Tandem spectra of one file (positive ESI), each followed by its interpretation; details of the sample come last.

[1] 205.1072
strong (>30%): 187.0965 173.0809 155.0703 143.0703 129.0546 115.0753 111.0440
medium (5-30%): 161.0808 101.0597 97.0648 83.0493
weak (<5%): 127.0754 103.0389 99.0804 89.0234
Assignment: Likely formula C9H16O5 ([M+H]+, ion C9H17O5+). Estimated probability 0.98. Retention 265 s.
Chance of each structure for C9H16O5 [M+H]+: COC(=O)CCCCC(=O)OCCO (in silico), p=7% | O=C(O)CCCCCC(=O)OCCO (in silico), p=4% | not listed, p=89%

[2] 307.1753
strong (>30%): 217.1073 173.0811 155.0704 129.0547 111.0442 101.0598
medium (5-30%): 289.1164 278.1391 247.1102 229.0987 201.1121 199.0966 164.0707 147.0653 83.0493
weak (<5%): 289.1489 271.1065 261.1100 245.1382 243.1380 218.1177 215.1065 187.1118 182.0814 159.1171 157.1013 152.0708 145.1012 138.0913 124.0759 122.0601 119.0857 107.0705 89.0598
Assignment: Likely formula C14H26O7 ([M+H]+, ion C14H27O7+). Class: Fatty Acyls. Estimated probability 0.99. Retention 294 s.

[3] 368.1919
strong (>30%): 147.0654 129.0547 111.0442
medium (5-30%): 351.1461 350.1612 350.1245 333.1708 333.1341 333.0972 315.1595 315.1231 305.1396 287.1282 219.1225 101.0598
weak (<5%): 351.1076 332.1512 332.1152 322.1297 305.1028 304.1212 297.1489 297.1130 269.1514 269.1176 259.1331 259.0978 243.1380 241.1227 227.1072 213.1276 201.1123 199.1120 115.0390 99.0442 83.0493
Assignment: Likely formula C15H26O9 ([M+NH4]+, ion C15H30NO9+). Estimated probability 0.98. Retention 247 s.

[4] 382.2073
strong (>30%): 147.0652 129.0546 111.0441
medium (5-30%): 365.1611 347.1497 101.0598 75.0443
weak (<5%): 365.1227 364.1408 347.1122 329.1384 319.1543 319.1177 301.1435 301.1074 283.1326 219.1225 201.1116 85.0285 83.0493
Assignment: Likely formula C16H28O9 ([M+NH4]+, ion C16H32NO9+). Estimated probability 0.97. Retention 272 s.

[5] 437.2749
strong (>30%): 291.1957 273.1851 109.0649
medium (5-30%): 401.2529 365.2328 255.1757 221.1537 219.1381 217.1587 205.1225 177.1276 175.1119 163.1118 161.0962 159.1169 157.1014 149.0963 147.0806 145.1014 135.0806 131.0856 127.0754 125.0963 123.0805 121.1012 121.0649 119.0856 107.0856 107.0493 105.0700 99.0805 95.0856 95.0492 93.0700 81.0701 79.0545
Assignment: Likely formula C21H40O9 ([M+H]+, ion C21H41O9+). Estimated probability 0.98. Retention 291 s.

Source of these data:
Source given for the study: environmental samples
Acquired on: Q Exactive
Study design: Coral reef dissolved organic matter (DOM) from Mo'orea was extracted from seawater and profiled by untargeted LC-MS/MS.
Method: Q Exactive LC-MS/MS, PPL extract
Setting: coral reef, Mo'orea
Material: seawater DOM (PPL extract)
Dataset: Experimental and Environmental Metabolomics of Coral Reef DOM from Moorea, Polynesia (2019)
